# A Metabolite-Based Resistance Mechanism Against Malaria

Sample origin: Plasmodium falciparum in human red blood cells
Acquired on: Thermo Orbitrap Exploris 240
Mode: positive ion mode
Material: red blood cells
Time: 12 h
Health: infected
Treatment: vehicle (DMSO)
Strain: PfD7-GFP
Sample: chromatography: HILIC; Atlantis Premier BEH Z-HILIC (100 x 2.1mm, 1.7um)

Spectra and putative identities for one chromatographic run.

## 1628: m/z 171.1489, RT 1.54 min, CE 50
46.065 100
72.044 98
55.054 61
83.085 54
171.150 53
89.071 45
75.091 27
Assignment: The ion is C9H19N2O+. Likely class: Organic carbonic acids and derivatives. (p = 1.00).
Peaks: 46.065 = C2H8N+; 55.054 = C4H7+; 72.044 = C3H6NO+ (loss of C6H13N); 75.091 = C3H11N2+ (loss of C6H8O); 83.085 = C6H11+ (loss of C3H8N2O); 89.071 = C3H9N2O+ (loss of C6H10); 171.150 = C9H19N2O+ precursor

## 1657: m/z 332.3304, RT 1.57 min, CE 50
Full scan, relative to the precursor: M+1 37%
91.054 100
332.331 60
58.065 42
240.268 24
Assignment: [M]+ of C23H42N: Benzyl-dimethyl-tetradecylammonium, CCCCCCCCCCCCCC[N+](C)(C)Cc1ccccc1, or an isomer much like it. Likely class: Benzene and substituted derivatives. (p = 0.96).
Peaks: 58.065 = C3H8N+; 91.054 = C7H7+; 240.268 = C16H34N+ (loss of C7H8); 332.331 = C23H42N+ precursor
Candidates for C23H42N [M]+, with the chance of each: Benzyl-dimethyl-tetradecylammonium, CCCCCCCCCCCCCC[N+](C)(C)Cc1ccccc1 (0.96); other (0.04)

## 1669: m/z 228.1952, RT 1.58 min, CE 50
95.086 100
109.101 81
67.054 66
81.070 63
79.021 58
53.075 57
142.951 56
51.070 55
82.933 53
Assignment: The ion is C13H26NO2+. (p = 0.95).
Peaks: 67.054 = C5H7+; 81.070 = C6H9+; 95.086 = C7H11+; 109.101 = C8H13+

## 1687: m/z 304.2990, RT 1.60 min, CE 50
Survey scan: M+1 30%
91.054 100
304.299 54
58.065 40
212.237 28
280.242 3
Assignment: [M]+ of C21H38N: Benzododecinium, CCCCCCCCCCCC[N+](C)(C)Cc1ccccc1, or an isomer much like it. Likely class: Benzene and substituted derivatives. (p = 0.97).
Peaks: 58.065 = C3H8N+; 91.054 = C7H7+; 212.237 = C14H30N+ (loss of C7H8); 304.299 = C21H38N+ precursor
Candidates for C21H38N [M]+, with the chance of each: Benzododecinium, CCCCCCCCCCCC[N+](C)(C)Cc1ccccc1 (0.97); other (0.03)

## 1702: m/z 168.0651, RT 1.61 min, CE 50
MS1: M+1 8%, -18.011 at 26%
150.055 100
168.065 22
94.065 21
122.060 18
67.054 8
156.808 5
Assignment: Likely formula C8H9NO3 ([M+H]+, ion C8H10NO3+). Likely class: Pyridines and derivatives. (p = 1.00).
Peaks: 67.054 = C5H7+; 94.065 = C6H8N+ (loss of C2H2O3); 122.060 = C7H8NO+ (loss of CH2O2); 150.055 = C8H8NO2+ (loss of H2O); 168.065 = C8H10NO3+ precursor
Candidates for C8H9NO3 [M+H]+, with the chance of each: Pyridoxal, Cc1ncc(CO)c(C=O)c1O (0.15); other (0.85)

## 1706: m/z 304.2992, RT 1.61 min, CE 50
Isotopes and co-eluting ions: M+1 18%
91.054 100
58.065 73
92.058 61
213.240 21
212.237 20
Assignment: [M]+ of C21H38N: Benzododecinium, CCCCCCCCCCCC[N+](C)(C)Cc1ccccc1, or an isomer much like it. Likely class: Benzene and substituted derivatives. (p = 0.98).
Peaks: 58.065 = C3H8N+; 91.054 = C7H7+; 212.237 = C14H30N+ (loss of C7H8)
Candidates for C21H38N [M]+, with the chance of each: Benzododecinium, CCCCCCCCCCCC[N+](C)(C)Cc1ccccc1 (0.50); other (0.50)

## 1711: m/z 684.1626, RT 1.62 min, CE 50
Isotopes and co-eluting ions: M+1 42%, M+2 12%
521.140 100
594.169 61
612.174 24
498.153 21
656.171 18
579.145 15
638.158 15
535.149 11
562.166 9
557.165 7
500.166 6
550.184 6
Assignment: Formula only (level 4): C25H27F2N9O10S, [M+H]+.
Peaks: 550.184 = C23H26F2N7O7+; 612.174 = C23H26F2N8O10+•; 638.158 = C24H26F2N9O8S+ (loss of CH2O2); 656.171 = C24H28F2N9O9S+ (loss of CO)

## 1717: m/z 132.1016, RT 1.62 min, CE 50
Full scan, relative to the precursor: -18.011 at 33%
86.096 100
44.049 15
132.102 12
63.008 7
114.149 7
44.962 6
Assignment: Likely formula C6H13NO2 ([M+H]+, ion C6H14NO2+). Likely class: Carboxylic acids and derivatives. (p = 0.92).
Peaks: 44.049 = C2H6N+ (loss of C4H8O2); 86.096 = C5H12N+ (loss of CH2O2); 132.102 = C6H14NO2+ precursor
Candidates for C6H13NO2 [M+H]+, with the chance of each: Leucine, CC(C)CC(N)C(=O)O (0.34); other (0.66)

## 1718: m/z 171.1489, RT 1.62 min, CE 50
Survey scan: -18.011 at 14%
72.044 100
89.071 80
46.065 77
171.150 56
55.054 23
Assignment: 3-Cyclohexyl-1,1-dimethylurea, CN(C)C(=O)NC1CCCCC1; C9H18N2O, [M+H]+. No standard was run. Likely class: Organic carbonic acids and derivatives. (p = 0.92).
Peaks: 46.065 = C2H8N+; 55.054 = C4H7+; 72.044 = C3H6NO+ (loss of C6H13N); 89.071 = C3H9N2O+ (loss of C6H10); 171.150 = C9H19N2O+ precursor
Candidates for C9H18N2O [M+H]+, with the chance of each: 3-Cyclohexyl-1,1-dimethylurea, CN(C)C(=O)NC1CCCCC1 (0.92); other (0.08)

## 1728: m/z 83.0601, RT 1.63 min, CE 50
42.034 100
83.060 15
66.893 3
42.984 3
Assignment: The ion is C4H7N2+. (p = 0.95).
Peaks: 42.034 = C2H4N+ (loss of C2H3N); 83.060 = C4H7N2+ precursor

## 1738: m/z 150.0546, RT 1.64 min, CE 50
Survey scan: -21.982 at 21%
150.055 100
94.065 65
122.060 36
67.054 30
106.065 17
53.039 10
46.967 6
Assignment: The ion is C8H8NO2+. Likely class: Pyridines and derivatives. (p = 1.00).
Peaks: 53.039 = C4H5+ (loss of C4H3NO2); 67.054 = C5H7+ (loss of C3HNO2); 94.065 = C6H8N+ (loss of C2O2); 106.065 = C7H8N+ (loss of CO2); 122.060 = C7H8NO+ (loss of CO); 150.055 = C8H8NO2+ precursor

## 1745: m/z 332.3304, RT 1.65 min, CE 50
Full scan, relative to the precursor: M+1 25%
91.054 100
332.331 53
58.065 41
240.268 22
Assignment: [M]+ of C23H42N: Benzyl-dimethyl-tetradecylammonium, CCCCCCCCCCCCCC[N+](C)(C)Cc1ccccc1, or an isomer much like it. Likely class: Benzene and substituted derivatives. (p = 0.97).
Peaks: 58.065 = C3H8N+; 91.054 = C7H7+; 240.268 = C16H34N+ (loss of C7H8); 332.331 = C23H42N+ precursor
Candidates for C23H42N [M]+, with the chance of each: Benzyl-dimethyl-tetradecylammonium, CCCCCCCCCCCCCC[N+](C)(C)Cc1ccccc1 (0.97); other (0.03)

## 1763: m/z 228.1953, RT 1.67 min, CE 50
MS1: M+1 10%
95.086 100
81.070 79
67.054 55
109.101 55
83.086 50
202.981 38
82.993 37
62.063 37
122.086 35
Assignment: The ion is C13H26NO2+. (p = 1.00).
Peaks: 67.054 = C5H7+; 81.070 = C6H9+; 83.086 = C6H11+; 95.086 = C7H11+; 109.101 = C8H13+

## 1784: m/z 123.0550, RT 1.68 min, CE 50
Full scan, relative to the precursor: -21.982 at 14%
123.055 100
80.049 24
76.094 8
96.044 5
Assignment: Likely formula C6H6N2O ([M+H]+, ion C6H7N2O+). (p = 0.91).
Peaks: 80.049 = C5H6N+ (loss of HNCO); 96.044 = C5H6NO+ (loss of HCN); 123.055 = C6H7N2O+ precursor
Candidates for C6H6N2O [M+H]+, with the chance of each: Nicotinamide, NC(=O)c1cccnc1 (0.49); Isonicotinamide, NC(=O)c1ccncc1 (0.15); CC1=NNC(=O)C12C=C2 (in silico) (0.03); other (0.33)

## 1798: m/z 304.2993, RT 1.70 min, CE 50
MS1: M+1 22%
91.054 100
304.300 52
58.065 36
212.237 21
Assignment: [M]+ of C21H38N: Benzododecinium, CCCCCCCCCCCC[N+](C)(C)Cc1ccccc1, or an isomer much like it. Likely class: Benzene and substituted derivatives. (p = 0.97).
Peaks: 58.065 = C3H8N+; 91.054 = C7H7+; 212.237 = C14H30N+ (loss of C7H8); 304.300 = C21H38N+ precursor
Candidates for C21H38N [M]+, with the chance of each: Benzododecinium, CCCCCCCCCCCC[N+](C)(C)Cc1ccccc1 (0.97); other (0.03)

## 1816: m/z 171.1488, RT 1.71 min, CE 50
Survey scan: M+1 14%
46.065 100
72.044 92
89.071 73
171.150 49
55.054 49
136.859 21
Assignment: Likely formula C9H18N2O ([M+H]+, ion C9H19N2O+). Likely class: Organic carbonic acids and derivatives. (p = 0.99).
Peaks: 46.065 = C2H8N+; 55.054 = C4H7+; 72.044 = C3H6NO+ (loss of C6H13N); 89.071 = C3H9N2O+ (loss of C6H10); 171.150 = C9H19N2O+ precursor
Candidates for C9H18N2O [M+H]+, with the chance of each: 3-Cyclohexyl-1,1-dimethylurea, CN(C)C(=O)NC1CCCCC1 (0.19); other (0.81)

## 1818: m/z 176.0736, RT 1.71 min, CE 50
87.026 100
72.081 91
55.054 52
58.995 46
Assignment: Likely formula C7H13NO2S ([M+H]+, ion C7H14NO2S+). Likely class: Carboxylic acids and derivatives. (p = 0.96).
Peaks: 55.054 = C4H7+; 58.995 = C2H3S+; 72.081 = C4H10N+; 87.026 = C4H7S+ (loss of C3H7NO2)
Candidates for C7H13NO2S [M+H]+, with the chance of each: 2-propyl-1,3-thiazolidine-4-carboxylic acid, CCCC1NC(C(=O)O)CS1 (0.14); 2-propan-2-yl-1,3-thiazolidine-4-carboxylic acid, CC(C)C1NC(C(=O)O)CS1 (0.08); other (0.78)

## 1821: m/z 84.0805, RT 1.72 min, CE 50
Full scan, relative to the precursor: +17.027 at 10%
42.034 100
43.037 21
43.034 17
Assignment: The ion is C5H10N+. Possibly formed in the source. (p = 1.00).
Peaks: 42.034 = C2H4N+ (loss of C3H6)

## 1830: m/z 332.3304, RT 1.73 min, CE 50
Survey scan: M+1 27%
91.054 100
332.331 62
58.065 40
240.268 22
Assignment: [M]+ of C23H42N: Benzyl-dimethyl-tetradecylammonium, CCCCCCCCCCCCCC[N+](C)(C)Cc1ccccc1, or an isomer much like it. Likely class: Benzene and substituted derivatives. (p = 0.96).
Peaks: 58.065 = C3H8N+; 91.054 = C7H7+; 240.268 = C16H34N+ (loss of C7H8); 332.331 = C23H42N+ precursor
Candidates for C23H42N [M]+, with the chance of each: Benzyl-dimethyl-tetradecylammonium, CCCCCCCCCCCCCC[N+](C)(C)Cc1ccccc1 (0.96); other (0.04)

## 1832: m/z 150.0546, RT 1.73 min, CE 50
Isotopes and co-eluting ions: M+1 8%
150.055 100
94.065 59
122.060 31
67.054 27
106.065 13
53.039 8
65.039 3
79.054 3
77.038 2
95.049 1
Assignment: The ion is C8H8NO2+. Likely class: Pyridines and derivatives. (p = 1.00).
Peaks: 53.039 = C4H5+ (loss of C4H3NO2); 65.039 = C5H5+ (loss of C3H3NO2); 67.054 = C5H7+ (loss of C3HNO2); 79.054 = C6H7+ (loss of C2HNO2); 94.065 = C6H8N+ (loss of C2O2); 106.065 = C7H8N+ (loss of CO2); 122.060 = C7H8NO+ (loss of CO); 150.055 = C8H8NO2+ precursor

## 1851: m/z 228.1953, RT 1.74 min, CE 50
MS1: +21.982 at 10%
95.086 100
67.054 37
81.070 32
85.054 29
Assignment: The ion is C13H26NO2+. (p = 1.00).
Peaks: 67.054 = C5H7+; 81.070 = C6H9+; 95.086 = C7H11+

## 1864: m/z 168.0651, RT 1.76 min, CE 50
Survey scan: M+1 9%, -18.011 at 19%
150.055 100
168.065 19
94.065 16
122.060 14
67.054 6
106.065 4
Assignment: Likely formula C8H9NO3 ([M+H]+, ion C8H10NO3+). Likely class: Pyridines and derivatives. (p = 1.00).
Peaks: 67.054 = C5H7+; 94.065 = C6H8N+ (loss of C2H2O3); 122.060 = C7H8NO+ (loss of CH2O2); 150.055 = C8H8NO2+ (loss of H2O); 168.065 = C8H10NO3+ precursor
Candidates for C8H9NO3 [M+H]+, with the chance of each: Pyridoxal, Cc1ncc(CO)c(C=O)c1O (0.15); other (0.85)

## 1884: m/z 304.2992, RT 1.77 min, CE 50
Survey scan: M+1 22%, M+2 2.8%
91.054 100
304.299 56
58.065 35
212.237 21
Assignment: [M]+ of C21H38N: Benzododecinium, CCCCCCCCCCCC[N+](C)(C)Cc1ccccc1, or an isomer much like it. Likely class: Benzene and substituted derivatives. (p = 0.97).
Peaks: 58.065 = C3H8N+; 91.054 = C7H7+; 212.237 = C14H30N+ (loss of C7H8); 304.299 = C21H38N+ precursor
Candidates for C21H38N [M]+, with the chance of each: Benzododecinium, CCCCCCCCCCCC[N+](C)(C)Cc1ccccc1 (0.97); other (0.03)

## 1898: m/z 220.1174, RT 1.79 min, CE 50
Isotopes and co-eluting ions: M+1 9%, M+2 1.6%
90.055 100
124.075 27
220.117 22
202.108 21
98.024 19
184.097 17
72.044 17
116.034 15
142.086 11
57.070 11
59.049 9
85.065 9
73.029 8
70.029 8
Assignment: [M+H]+, C9H17NO5, CC(C)(CO)C(O)C(=O)NCCC(=O)O, pantothenic acid [level 2]. Class: Organooxygen compounds.
Peaks: 57.070 = C4H9+; 59.049 = C3H7O+; 70.029 = C3H4NO+; 72.044 = C3H6NO+; 73.029 = C3H5O2+; 85.065 = C5H9O+; 90.055 = C3H8NO2+; 98.024 = C4H4NO2+; 116.034 = C4H6NO3+ from *C(=O)NCCC(=O)O; 124.075 = C7H10NO+ (loss of C2H8O4); 142.086 = C7H12NO2+ (loss of C2H6O3); 184.097 = C9H14NO3+ (loss of 2 H2O); 220.117 = C9H18NO5+ precursor

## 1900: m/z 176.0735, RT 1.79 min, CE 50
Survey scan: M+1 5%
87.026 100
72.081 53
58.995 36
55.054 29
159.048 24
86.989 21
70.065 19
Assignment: Likely formula C7H13NO2S ([M+H]+, ion C7H14NO2S+). Likely class: Carboxylic acids and derivatives. (p = 0.97).
Peaks: 55.054 = C4H7+; 58.995 = C2H3S+; 70.065 = C4H8N+; 72.081 = C4H10N+; 86.989 = C3H3OS+ (loss of C4H11NO); 87.026 = C4H7S+ (loss of C3H7NO2); 159.048 = C7H11O2S+ (loss of NH3)
Candidates for C7H13NO2S [M+H]+, with the chance of each: 2-propyl-1,3-thiazolidine-4-carboxylic acid, CCCC1NC(C(=O)O)CS1 (0.14); 2-propan-2-yl-1,3-thiazolidine-4-carboxylic acid, CC(C)C1NC(C(=O)O)CS1 (0.08); other (0.78)

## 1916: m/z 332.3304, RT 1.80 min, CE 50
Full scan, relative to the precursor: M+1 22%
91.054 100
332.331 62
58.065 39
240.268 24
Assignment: [M]+ of C23H42N: Benzyl-dimethyl-tetradecylammonium, CCCCCCCCCCCCCC[N+](C)(C)Cc1ccccc1, or an isomer much like it. Likely class: Benzene and substituted derivatives. (p = 0.97).
Peaks: 58.065 = C3H8N+; 91.054 = C7H7+; 240.268 = C16H34N+ (loss of C7H8); 332.331 = C23H42N+ precursor
Candidates for C23H42N [M]+, with the chance of each: Benzyl-dimethyl-tetradecylammonium, CCCCCCCCCCCCCC[N+](C)(C)Cc1ccccc1 (0.97); other (0.03)

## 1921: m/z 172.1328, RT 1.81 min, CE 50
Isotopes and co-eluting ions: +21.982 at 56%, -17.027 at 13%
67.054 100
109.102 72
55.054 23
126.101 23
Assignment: The ion is C9H18NO2+. (p = 1.00).
Peaks: 55.054 = C4H7+; 67.054 = C5H7+; 109.102 = C8H13+ (loss of CH5NO2)

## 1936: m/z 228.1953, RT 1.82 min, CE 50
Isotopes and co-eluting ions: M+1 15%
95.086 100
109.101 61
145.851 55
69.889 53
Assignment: The ion is C13H26NO2+. (p = 0.98).
Peaks: 95.086 = C7H11+; 109.101 = C8H13+

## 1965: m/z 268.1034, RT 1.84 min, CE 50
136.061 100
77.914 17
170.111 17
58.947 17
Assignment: The ion is C10H14N5O4+. (p = 0.93).
Peaks: 136.061 = C5H6N5+
Candidates for C10H13N5O4 [M+H]+, with the chance of each: 2-(hydroxymethyl)-5-(2-imino-1H-purin-9-yl)oxolane-3,4-diol, N=c1nc2c(c[nH]1)ncn2C1OC(CO)C(O)C1O (0.15); Adenosine, Nc1ncnc2c1ncn2C1OC(CO)C(O)C1O (0.06); 2-(6-aminopurin-9-yl)oxane-3,4,5-triol, Nc1ncnc2c1ncn2C1OCC(O)C(O)C1O (0.04); other (0.75)

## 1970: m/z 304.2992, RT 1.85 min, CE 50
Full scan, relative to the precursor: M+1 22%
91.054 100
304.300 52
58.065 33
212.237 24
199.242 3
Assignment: [M]+ of C21H38N: Benzododecinium, CCCCCCCCCCCC[N+](C)(C)Cc1ccccc1, or an isomer much like it. Likely class: Benzene and substituted derivatives. (p = 0.97).
Peaks: 58.065 = C3H8N+; 91.054 = C7H7+; 212.237 = C14H30N+ (loss of C7H8); 304.300 = C21H38N+ precursor
Candidates for C21H38N [M]+, with the chance of each: Benzododecinium, CCCCCCCCCCCC[N+](C)(C)Cc1ccccc1 (0.97); other (0.03)
